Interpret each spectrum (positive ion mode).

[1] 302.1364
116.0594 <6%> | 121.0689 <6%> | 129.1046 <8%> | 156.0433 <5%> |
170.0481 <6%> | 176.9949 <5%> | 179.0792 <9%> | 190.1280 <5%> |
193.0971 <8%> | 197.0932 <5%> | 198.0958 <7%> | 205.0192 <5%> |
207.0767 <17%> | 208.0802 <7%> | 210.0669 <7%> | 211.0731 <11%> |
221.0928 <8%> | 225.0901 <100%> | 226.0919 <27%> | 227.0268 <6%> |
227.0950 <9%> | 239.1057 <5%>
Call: Ion formula C17H20NO4+; adduct and structure open. Observed at 202 s.
Annotated peaks: 156.0433: C10H6NO+; 211.0731: C14H11O2+; 225.0901: C15H13O2+; 239.1057: C16H15O2+

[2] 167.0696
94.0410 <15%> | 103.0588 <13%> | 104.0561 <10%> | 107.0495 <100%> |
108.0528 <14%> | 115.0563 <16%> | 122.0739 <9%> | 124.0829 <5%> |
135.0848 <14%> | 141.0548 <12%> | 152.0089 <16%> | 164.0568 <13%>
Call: C9H11O3+; most likely C9H10O3 as [M+H]+. No structure assigned. Observed at 203 s.
Annotated peaks: 94.0410: C6H6O+•; 107.0495: C7H7O+; 141.0548: C7H9O3+
Chance of each structure for C9H10O3 [M+H]+: 3-(4-hydroxyphenyl)propionic acid, O=C(O)CCc1ccc(O)cc1 (0.39); 2-(1-methyl-4-oxocyclohexa-2,5-dien-1-yl)oxyacetaldehyde, CC1(OCC=O)C=CC(=O)C=C1 (0.04); not listed (0.57)

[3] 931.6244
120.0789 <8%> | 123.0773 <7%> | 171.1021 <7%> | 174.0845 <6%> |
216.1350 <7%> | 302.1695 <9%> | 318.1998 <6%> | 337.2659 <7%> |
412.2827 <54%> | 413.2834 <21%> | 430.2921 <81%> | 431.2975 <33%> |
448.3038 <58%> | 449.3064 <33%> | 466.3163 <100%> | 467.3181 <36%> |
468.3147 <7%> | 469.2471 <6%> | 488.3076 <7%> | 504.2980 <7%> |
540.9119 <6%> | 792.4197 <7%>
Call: Ion formula C52H87N2O12+; adduct and structure open. Observed at 303 s.
Annotated peaks: 171.1021: C9H15O3+; 412.2827: C26H38NO3+; 430.2921: C26H40NO4+; 448.3038: C26H42NO5+; 466.3163: C26H44NO6+; 468.3147: C22H46NO9+; 469.2471: C30H33N2O3+; 504.2980: C21H46NO12+

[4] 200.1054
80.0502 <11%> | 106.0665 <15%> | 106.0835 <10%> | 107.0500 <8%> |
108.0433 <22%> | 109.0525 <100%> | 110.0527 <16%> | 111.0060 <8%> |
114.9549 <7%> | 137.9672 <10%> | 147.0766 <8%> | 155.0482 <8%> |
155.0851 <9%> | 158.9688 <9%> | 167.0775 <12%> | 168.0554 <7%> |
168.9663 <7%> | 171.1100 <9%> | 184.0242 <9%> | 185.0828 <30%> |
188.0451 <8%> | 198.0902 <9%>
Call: C13H14NO+; most likely C13H13NO as [M+H]+. No structure assigned. Observed at 324 s.
Annotated peaks: 80.0502: C5H6N+; 108.0433: C6H6NO+; 109.0525: C6H7NO+•; 155.0482: C11H7O+; 155.0851: C12H11+; 185.0828: C12H11NO+•

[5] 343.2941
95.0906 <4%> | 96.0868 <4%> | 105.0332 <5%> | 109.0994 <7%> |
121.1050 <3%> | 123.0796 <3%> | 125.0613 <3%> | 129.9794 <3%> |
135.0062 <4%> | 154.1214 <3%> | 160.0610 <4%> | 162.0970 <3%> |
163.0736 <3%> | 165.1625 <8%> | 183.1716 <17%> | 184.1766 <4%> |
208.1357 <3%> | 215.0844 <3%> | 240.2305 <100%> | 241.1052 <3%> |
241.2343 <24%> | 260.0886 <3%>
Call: Ion formula C19H39N2O3+; adduct and structure open. Observed at 326 s.
Annotated peaks: 105.0332: C7H5O+; 165.1625: C12H21+; 240.2305: C15H30NO+

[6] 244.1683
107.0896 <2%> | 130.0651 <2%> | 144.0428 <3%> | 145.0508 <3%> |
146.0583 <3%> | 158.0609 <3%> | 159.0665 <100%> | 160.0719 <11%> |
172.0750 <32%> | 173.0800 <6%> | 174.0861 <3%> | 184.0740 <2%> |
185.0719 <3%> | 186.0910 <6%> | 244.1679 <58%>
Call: [M+H]+ of C16H21NO: HHQ, CCCCCCCc1cc(=O)c2ccccc2[nH]1. Class: Quinolines and derivatives. Observed at 327 s.
Annotated peaks: 159.0665: C10H9NO+•; 172.0750: C11H10NO+ from *CCc1cc(=O)c2ccccc2[nH]1; 186.0910: C12H12NO+ from *CCCc1cc(=O)c2ccccc2[nH]1; 244.1679: C16H22NO+ precursor
Chance of each structure for C16H21NO [M+H]+: HHQ, CCCCCCCc1cc(=O)c2ccccc2[nH]1 (0.96); not listed (0.04)

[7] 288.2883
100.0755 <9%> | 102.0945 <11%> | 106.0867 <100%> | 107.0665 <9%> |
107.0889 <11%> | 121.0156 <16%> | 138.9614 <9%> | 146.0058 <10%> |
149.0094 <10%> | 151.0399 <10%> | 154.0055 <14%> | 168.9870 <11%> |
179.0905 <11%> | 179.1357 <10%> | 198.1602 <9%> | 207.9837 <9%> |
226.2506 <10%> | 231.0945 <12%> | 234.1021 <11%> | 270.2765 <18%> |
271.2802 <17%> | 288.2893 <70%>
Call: Ion formula C17H38NO2+; adduct and structure open. Observed at 331 s.
Annotated peaks: 100.0755: C5H10NO+; 106.0867: C4H12NO2+; 226.2506: C15H32N+; 270.2765: C17H36NO+; 288.2893: C17H38NO2+ precursor
Chance of each structure for C17H34O2 [M+NH4]+: Methyl hexadecanoate, CCCCCCCCCCCCCCCC(=O)OC (0.30); FA 17:0, CCCCCCCCCCCCCCCCC(=O)O (0.13); not listed (0.57)

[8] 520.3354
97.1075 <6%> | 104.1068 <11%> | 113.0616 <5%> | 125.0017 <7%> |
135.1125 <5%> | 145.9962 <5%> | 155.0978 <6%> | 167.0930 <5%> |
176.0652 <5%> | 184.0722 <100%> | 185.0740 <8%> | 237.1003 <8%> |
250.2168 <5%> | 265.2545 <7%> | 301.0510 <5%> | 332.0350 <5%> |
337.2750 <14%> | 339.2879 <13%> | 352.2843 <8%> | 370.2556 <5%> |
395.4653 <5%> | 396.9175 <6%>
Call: [M+H]+ of LPC 18:2, C26H50NO7P (rule-based lipid annotation). Double-bond position and branching are not determined. Observed at 378 s.
Annotated peaks: 104.1068: C5H14NO+; 184.0722: C5H15NO4P+; 250.2168: C16H28NO+; 339.2879: C21H39O3+; 352.2843: C21H38NO3+

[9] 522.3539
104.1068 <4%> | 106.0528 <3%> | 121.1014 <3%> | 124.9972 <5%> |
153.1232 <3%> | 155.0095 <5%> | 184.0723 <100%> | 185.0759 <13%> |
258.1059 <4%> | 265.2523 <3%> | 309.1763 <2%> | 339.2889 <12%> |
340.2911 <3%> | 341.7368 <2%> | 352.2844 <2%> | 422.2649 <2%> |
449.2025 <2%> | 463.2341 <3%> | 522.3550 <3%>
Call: Fragments are those of a lysophosphatidylcholine. Mass fits LPC 18:1, C26H52NO7P, as [M+H]+. Double-bond position and branching are not determined. Observed at 400 s.
Annotated peaks: 155.0095: C3H8O5P+; 184.0723: C5H15NO4P+; 339.2889: C21H39O3+; 522.3550: C26H53NO7P+ precursor

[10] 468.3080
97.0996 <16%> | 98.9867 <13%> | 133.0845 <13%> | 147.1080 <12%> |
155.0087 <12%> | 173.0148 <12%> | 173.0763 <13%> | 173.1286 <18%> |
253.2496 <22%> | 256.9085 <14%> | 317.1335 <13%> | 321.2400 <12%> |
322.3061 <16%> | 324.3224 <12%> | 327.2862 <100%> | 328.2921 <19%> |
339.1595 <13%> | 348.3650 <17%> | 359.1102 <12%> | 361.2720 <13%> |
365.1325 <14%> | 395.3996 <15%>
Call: Fragments are those of a lysophosphatidylethanolamine. Mass fits LPE 17:0, C22H46NO7P, as [M+H]+. The spectrum gives chain length, not branching or attachment site. Observed at 406 s.
Annotated peaks: 97.0996: C7H13+; 133.0845: C6H13O3+; 155.0087: C3H8O5P+; 321.2400: C20H33O3+; 327.2862: C20H39O3+

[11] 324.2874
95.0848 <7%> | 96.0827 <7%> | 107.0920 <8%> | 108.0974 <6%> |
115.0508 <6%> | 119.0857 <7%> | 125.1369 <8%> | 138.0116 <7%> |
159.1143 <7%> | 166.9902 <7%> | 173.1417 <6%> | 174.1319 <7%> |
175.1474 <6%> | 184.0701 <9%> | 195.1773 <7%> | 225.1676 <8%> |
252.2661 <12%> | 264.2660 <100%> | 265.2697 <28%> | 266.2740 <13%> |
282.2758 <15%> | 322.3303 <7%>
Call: Ion formula C20H38NO2+; adduct and structure open. Observed at 423 s.
Annotated peaks: 95.0848: C7H11+; 119.0857: C9H11+; 175.1474: C13H19+; 252.2661: C17H34N+; 264.2660: C18H34N+

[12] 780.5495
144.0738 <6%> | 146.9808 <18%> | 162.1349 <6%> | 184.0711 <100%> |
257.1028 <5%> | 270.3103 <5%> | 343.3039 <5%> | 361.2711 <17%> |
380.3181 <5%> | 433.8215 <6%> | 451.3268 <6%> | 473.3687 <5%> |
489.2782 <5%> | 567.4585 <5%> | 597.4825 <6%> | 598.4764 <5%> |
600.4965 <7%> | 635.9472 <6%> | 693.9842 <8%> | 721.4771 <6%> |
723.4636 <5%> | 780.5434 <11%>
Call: Ion formula C44H79NO8P+; adduct and structure open. Class: Glycerophospholipids. Observed at 437 s.
Annotated peaks: 184.0711: C9H12O4+•; 361.2711: C23H37O3+; 600.4965: C38H66NO4+; 721.4771: C41H70O8P+; 780.5434: C44H79NO8P+ precursor

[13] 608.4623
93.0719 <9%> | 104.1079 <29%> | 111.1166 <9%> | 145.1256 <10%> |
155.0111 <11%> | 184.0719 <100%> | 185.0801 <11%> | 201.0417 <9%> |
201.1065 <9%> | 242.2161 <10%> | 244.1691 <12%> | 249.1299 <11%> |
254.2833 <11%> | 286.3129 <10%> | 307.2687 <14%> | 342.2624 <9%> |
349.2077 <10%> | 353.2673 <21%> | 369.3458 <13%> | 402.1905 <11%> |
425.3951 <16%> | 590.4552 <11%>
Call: LPC 24:0, C32H66NO7P, [M+H]+; lysophosphatidylcholine by its class-specific fragments. Branching and the place of the chain on the backbone are not determined. Observed at 459 s.
Annotated peaks: 111.1166: C8H15+; 184.0719: C5H15NO4P+; 185.0801: C9H13O4+; 244.1691: C16H22NO+; 254.2833: C17H36N+; 342.2624: C19H36NO4+; 425.3951: C27H53O3+; 590.4552: C32H65NO6P+

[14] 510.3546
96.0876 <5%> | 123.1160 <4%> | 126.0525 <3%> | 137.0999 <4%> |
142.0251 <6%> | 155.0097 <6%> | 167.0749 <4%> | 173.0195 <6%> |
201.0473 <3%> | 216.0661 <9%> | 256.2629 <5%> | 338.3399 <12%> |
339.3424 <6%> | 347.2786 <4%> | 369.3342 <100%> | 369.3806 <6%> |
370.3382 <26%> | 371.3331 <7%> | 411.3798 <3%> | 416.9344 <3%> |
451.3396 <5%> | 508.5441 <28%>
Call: [M+H]+ of LPE 20:0, C25H52NO7P (rule-based lipid annotation). The spectrum gives chain length, not branching or attachment site. Observed at 462 s.
Annotated peaks: 123.1160: C9H15+; 142.0251: C2H9NO4P+; 155.0097: C3H8O5P+; 173.0195: C3H10O6P+; 256.2629: C16H34NO+; 338.3399: C22H44NO+; 369.3342: C23H45O3+

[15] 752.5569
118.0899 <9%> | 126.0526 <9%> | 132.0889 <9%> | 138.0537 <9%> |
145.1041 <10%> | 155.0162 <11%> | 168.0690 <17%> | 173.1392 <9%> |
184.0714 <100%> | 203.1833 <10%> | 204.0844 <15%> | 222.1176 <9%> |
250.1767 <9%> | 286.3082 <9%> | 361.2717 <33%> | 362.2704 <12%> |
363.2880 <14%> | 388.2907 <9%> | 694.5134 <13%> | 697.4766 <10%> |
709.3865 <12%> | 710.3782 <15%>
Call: Tentative composition C43H79NO7P+. Observed at 494 s.
Annotated peaks: 138.0537: C7H8NO2+; 184.0714: C5H15NO4P+; 286.3082: C18H40NO+; 361.2717: C23H37O3+; 363.2880: C23H39O3+; 694.5134: C40H73NO6P+

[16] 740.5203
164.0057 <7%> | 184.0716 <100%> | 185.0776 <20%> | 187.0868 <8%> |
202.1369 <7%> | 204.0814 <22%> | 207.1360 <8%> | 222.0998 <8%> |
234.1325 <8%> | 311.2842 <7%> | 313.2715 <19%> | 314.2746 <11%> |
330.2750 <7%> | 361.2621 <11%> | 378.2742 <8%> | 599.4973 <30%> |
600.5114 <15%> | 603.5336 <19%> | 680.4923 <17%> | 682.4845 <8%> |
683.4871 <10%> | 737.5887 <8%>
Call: Tentative composition C41H75NO8P+. Class: Glycerophospholipids. Observed at 526 s.
Annotated peaks: 184.0716: C5H15NO4P+; 204.0814: C15H10N+; 207.1360: C13H19O2+; 234.1325: C10H20NO5+; 313.2715: C19H37O3+; 378.2742: C19H41NO4P+; 599.4973: C39H67O4+; 600.5114: C35H71NO4P+; 603.5336: C39H71O4+

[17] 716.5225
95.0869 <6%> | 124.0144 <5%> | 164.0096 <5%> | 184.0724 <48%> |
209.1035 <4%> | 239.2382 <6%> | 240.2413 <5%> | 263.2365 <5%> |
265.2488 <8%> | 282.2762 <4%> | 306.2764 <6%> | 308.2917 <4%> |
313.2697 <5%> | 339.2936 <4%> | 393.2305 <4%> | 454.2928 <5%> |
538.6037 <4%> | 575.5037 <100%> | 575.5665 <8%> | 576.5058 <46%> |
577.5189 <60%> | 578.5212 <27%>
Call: Ion formula C39H75NO8P+; adduct and structure open. Observed at 583 s.
Annotated peaks: 124.0144: C2H7NO3P+; 164.0096: C4H7NO4P+; 184.0724: C5H15NO4P+; 263.2365: C18H31O+; 282.2762: C18H36NO+; 306.2764: C20H36NO+; 308.2917: C20H38NO+; 454.2928: C21H45NO7P+; 575.5037: C37H67O4+; 577.5189: C37H69O4+

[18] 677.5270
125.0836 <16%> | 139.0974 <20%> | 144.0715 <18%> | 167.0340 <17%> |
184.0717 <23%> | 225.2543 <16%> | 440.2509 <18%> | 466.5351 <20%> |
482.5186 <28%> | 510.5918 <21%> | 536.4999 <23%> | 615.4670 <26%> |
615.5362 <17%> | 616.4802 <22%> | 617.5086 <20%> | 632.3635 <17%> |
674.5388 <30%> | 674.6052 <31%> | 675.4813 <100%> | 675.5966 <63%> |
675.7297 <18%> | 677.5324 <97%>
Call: Not annotated. Observed at 612 s.

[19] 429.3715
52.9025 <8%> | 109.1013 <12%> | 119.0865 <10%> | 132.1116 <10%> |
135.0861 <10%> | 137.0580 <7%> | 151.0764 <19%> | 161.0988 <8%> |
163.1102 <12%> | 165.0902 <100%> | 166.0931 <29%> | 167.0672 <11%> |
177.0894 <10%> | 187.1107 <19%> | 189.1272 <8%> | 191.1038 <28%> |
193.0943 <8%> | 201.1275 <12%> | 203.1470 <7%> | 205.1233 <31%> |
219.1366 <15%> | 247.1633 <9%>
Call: Ion formula C29H49O2+; adduct and structure open. Observed at 615 s.
Annotated peaks: 109.1013: C8H13+; 137.0580: C8H9O2+; 163.1102: C11H15O+; 165.0902: C10H13O2+; 177.0894: C11H13O2+; 187.1107: C13H15O+; 189.1272: C13H17O+; 201.1275: C14H17O+; 219.1366: C14H19O2+

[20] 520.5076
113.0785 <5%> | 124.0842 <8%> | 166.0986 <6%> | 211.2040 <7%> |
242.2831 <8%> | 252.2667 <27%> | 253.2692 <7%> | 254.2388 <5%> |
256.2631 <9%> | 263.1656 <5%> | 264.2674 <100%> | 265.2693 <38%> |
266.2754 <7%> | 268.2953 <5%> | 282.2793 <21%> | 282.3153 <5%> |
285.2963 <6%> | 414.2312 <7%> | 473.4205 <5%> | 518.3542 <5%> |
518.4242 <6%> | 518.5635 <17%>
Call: Fragments are those of a ceramide. Mass fits Cer 18:1;O2/16:0, C34H67NO3, as [M+H-H2O]+. Double-bond positions are not determined. Observed at 669 s.
Annotated peaks: 211.2040: C14H27O+; 242.2831: C16H36N+; 252.2667: C17H34N+; 256.2631: C16H34NO+; 264.2674: C18H34N+; 282.2793: C18H36NO+; 282.3153: C19H40N+

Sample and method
Species: Homo sapiens
Mass spectrometer: maXis
Sample metadata: treatment: culture in medium at set pH; clinical group: cystic fibrosis; dose: pH 7.5; material: cystic fibrosis sputum
Project: WinCF pH Experiment Dec 2015
Accession: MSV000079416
